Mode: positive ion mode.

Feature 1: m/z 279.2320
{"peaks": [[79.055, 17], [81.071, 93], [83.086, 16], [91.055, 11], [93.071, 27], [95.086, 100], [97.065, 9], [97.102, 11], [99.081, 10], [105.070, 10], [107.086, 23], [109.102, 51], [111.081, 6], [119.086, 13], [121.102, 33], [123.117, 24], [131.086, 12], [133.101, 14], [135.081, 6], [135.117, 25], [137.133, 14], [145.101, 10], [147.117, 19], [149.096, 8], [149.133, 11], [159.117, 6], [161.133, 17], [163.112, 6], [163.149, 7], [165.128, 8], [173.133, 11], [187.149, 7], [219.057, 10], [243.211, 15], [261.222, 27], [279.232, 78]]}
Composition C18H31O2+; not identified further. Estimated probability 1.00. It comes off at 501 s.
Assigned peaks: 79.055 = C6H7+; 81.071 = C6H9+; 83.086 = C6H11+; 91.055 = C7H7+; 93.071 = C7H9+; 95.086 = C7H11+; 97.065 = C6H9O+; 97.102 = C7H13+; 99.081 = C6H11O+; 105.070 = C8H9+; 107.086 = C8H11+; 109.102 = C8H13+; 111.081 = C7H11O+; 119.086 = C9H11+; 121.102 = C9H13+; 123.117 = C9H15+; 131.086 = C10H11+; 133.101 = C10H13+; 135.081 = C9H11O+; 135.117 = C10H15+; 137.133 = C10H17+; 145.101 = C11H13+; 147.117 = C11H15+; 149.096 = C10H13O+; 149.133 = C11H17+; 161.133 = C12H17+; 163.112 = C11H15O+; 163.149 = C12H19+; 165.128 = C11H17O+; 243.211 = C18H27+ loss of 2 H2O; 261.222 = C18H29O+ loss of H2O; 279.232 = C18H31O2+ (precursor)

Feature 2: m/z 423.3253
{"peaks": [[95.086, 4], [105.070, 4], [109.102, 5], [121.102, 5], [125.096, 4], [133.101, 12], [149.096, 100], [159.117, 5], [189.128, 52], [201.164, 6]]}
Composition C29H43O2+; not identified further. Estimated probability 0.99. It comes off at 492 s.
Assigned peaks: 95.086 = C7H11+; 105.070 = C8H9+; 109.102 = C8H13+; 121.102 = C9H13+; 125.096 = C8H13O+; 133.101 = C10H13+; 149.096 = C10H13O+; 159.117 = C12H15+; 189.128 = C13H17O+; 201.164 = C15H21+

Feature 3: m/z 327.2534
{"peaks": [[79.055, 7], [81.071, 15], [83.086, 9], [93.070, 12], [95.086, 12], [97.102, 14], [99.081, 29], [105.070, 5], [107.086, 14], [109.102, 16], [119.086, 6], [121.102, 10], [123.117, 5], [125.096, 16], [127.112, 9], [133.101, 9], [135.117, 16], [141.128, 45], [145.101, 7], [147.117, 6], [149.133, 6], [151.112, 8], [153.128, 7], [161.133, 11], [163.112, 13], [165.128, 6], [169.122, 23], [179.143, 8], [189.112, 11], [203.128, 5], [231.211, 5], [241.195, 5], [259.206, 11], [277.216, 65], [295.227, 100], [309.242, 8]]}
Likely formula C19H34O4 ([M+H]+, ion C19H35O4+). Estimated probability 0.99. It comes off at 502 s.
Possible structures for C19H34O4 [M+H]+ (probability): 0.09 CCCCCC(=O)CCCC(=O)CCCCCCCC(=O)OC (in silico); 0.07 methyl 9,12-dioxooctadecanoate, CCCCCCC(=O)CCC(=O)CCCCCCCC(=O)OC; 0.84 something else
Assigned peaks: 79.055 = C6H7+; 81.071 = C6H9+; 83.086 = C6H11+; 93.070 = C7H9+; 95.086 = C7H11+; 97.102 = C7H13+; 99.081 = C6H11O+; 105.070 = C8H9+; 107.086 = C8H11+; 109.102 = C8H13+; 119.086 = C9H11+; 121.102 = C9H13+; 123.117 = C9H15+; 125.096 = C8H13O+; 127.112 = C8H15O+; 133.101 = C10H13+; 135.117 = C10H15+; 141.128 = C9H17O+; 145.101 = C11H13+; 147.117 = C11H15+; 149.133 = C11H17+; 151.112 = C10H15O+; 153.128 = C10H17O+; 161.133 = C12H17+; 163.112 = C11H15O+; 165.128 = C11H17O+; 169.122 = C10H17O2+; 179.143 = C12H19O+; 189.112 = C9H17O4+; 203.128 = C10H19O4+; 231.211 = C17H27+ loss of C2H8O4; 241.195 = C18H25+ loss of CH10O4; 259.206 = C18H27O+ loss of CH8O3; 277.216 = C18H29O2+ loss of CH6O2; 295.227 = C18H31O3+ loss of CH4O; 309.242 = C19H33O3+ loss of H2O

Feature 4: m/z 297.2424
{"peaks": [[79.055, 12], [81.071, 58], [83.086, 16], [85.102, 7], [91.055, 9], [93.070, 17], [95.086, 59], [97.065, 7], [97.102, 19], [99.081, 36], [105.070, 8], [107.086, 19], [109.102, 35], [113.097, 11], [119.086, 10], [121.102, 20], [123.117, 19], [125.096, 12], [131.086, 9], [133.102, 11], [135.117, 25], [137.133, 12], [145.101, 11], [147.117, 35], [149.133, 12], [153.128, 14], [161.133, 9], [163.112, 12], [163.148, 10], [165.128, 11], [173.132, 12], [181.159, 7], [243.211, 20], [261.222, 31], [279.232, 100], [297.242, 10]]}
Composition C18H33O3+; not identified further. Estimated probability 1.00. It comes off at 500 s.
Assigned peaks: 79.055 = C6H7+; 81.071 = C6H9+; 83.086 = C6H11+; 85.102 = C6H13+; 91.055 = C7H7+; 93.070 = C7H9+; 95.086 = C7H11+; 97.065 = C6H9O+; 97.102 = C7H13+; 99.081 = C6H11O+; 105.070 = C8H9+; 107.086 = C8H11+; 109.102 = C8H13+; 113.097 = C7H13O+; 119.086 = C9H11+; 121.102 = C9H13+; 123.117 = C9H15+; 125.096 = C8H13O+; 131.086 = C10H11+; 133.102 = C10H13+; 135.117 = C10H15+; 137.133 = C10H17+; 145.101 = C11H13+; 147.117 = C11H15+; 149.133 = C11H17+; 153.128 = C10H17O+; 161.133 = C12H17+; 163.112 = C11H15O+; 163.148 = C12H19+; 165.128 = C11H17O+; 181.159 = C12H21O+; 243.211 = C18H27+ loss of 3 H2O; 261.222 = C18H29O+ loss of 2 H2O; 279.232 = C18H31O2+ loss of H2O; 297.242 = C18H33O3+ (precursor)

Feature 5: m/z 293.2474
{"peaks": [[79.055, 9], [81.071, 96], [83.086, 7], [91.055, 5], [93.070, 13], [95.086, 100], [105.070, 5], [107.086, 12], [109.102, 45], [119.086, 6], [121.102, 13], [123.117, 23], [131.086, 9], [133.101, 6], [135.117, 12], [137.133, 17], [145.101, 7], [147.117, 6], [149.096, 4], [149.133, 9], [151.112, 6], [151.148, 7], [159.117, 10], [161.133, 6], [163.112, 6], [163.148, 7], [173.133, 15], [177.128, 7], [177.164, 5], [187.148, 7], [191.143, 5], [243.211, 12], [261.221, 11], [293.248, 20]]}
Composition C19H33O2+; not identified further. Estimated probability 1.00. It comes off at 497 s.
Assigned peaks: 79.055 = C6H7+; 81.071 = C6H9+; 83.086 = C6H11+; 91.055 = C7H7+; 93.070 = C7H9+; 95.086 = C7H11+; 105.070 = C8H9+; 107.086 = C8H11+; 109.102 = C8H13+; 119.086 = C9H11+; 121.102 = C9H13+; 123.117 = C9H15+; 131.086 = C10H11+; 133.101 = C10H13+; 135.117 = C10H15+; 137.133 = C10H17+; 145.101 = C11H13+; 147.117 = C11H15+; 149.096 = C10H13O+; 149.133 = C11H17+; 151.112 = C10H15O+; 151.148 = C11H19+; 159.117 = C12H15+; 161.133 = C12H17+; 163.112 = C11H15O+; 163.148 = C12H19+; 177.128 = C12H17O+; 177.164 = C13H21+; 191.143 = C13H19O+; 243.211 = C18H27+ loss of CH6O2; 261.221 = C18H29O+ loss of CH4O; 293.248 = C19H33O2+ (precursor)

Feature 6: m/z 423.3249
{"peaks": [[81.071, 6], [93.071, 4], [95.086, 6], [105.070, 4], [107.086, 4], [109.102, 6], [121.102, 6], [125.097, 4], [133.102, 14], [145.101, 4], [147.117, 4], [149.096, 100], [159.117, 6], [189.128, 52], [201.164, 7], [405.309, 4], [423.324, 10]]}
Composition C29H43O2+; not identified further. Estimated probability 0.99. It comes off at 498 s.
Assigned peaks: 81.071 = C6H9+; 93.071 = C7H9+; 95.086 = C7H11+; 105.070 = C8H9+; 107.086 = C8H11+; 109.102 = C8H13+; 121.102 = C9H13+; 125.097 = C8H13O+; 133.102 = C10H13+; 145.101 = C11H13+; 147.117 = C11H15+; 149.096 = C10H13O+; 159.117 = C12H15+; 189.128 = C13H17O+; 201.164 = C15H21+; 423.324 = C29H43O2+ (precursor)

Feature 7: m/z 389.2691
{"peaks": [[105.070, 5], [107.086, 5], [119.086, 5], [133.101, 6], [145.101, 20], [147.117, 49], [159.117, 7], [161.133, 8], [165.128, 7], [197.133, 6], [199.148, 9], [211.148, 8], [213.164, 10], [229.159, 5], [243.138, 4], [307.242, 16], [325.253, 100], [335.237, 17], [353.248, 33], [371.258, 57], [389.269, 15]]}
Composition C24H37O4+; not identified further. Estimated probability 1.00. It comes off at 494 s.
Assigned peaks: 105.070 = C8H9+; 107.086 = C8H11+; 119.086 = C9H11+; 133.101 = C10H13+; 145.101 = C11H13+; 147.117 = C11H15+; 159.117 = C12H15+; 161.133 = C12H17+; 165.128 = C11H17O+; 197.133 = C15H17+; 199.148 = C15H19+; 211.148 = C16H19+; 213.164 = C16H21+; 229.159 = C16H21O+; 243.138 = C16H19O2+; 307.242 = C23H31+ loss of CH6O4; 325.253 = C23H33O+ loss of CH2O2 + H2O; 335.237 = C24H31O+ loss of 3 H2O; 353.248 = C24H33O2+ loss of 2 H2O; 371.258 = C24H35O3+ loss of H2O; 389.269 = C24H37O4+ (precursor)

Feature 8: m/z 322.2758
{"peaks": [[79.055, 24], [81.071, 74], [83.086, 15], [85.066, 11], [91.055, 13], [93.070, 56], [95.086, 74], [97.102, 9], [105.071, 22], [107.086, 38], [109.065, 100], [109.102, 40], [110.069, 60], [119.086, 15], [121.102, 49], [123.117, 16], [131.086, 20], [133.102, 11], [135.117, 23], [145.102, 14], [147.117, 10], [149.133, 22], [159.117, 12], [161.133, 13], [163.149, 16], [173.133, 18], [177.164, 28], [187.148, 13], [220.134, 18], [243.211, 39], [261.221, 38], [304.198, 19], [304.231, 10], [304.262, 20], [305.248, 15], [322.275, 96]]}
Composition C20H36NO2+; not identified further. Estimated probability 0.99. It comes off at 500 s.
Assigned peaks: 79.055 = C6H7+; 81.071 = C6H9+; 83.086 = C6H11+; 85.066 = C5H9O+; 91.055 = C7H7+; 93.070 = C7H9+; 95.086 = C7H11+; 97.102 = C7H13+; 105.071 = C8H9+; 107.086 = C8H11+; 109.065 = C7H9O+; 109.102 = C8H13+; 119.086 = C9H11+; 121.102 = C9H13+; 123.117 = C9H15+; 131.086 = C10H11+; 133.102 = C10H13+; 135.117 = C10H15+; 145.102 = C11H13+; 147.117 = C11H15+; 149.133 = C11H17+; 159.117 = C12H15+; 161.133 = C12H17+; 163.149 = C12H19+; 173.133 = C13H17+; 177.164 = C13H21+; 243.211 = C18H27+ loss of C2H9NO2; 261.221 = C18H29O+ loss of C2H7NO; 305.248 = C20H33O2+ loss of NH3; 322.275 = C20H36NO2+ (precursor)

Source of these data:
Sample origin: Mus musculus
Instrument: Q Exactive
Study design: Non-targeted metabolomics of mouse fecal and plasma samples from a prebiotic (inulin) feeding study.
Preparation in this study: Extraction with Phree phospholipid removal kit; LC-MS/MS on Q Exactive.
Treatment: inulin prebiotic
Extract: Phree phospholipid removal kit
Material: feces
Data set: Plasma and Fecal Samples
Keywords: metabolomics, plasma
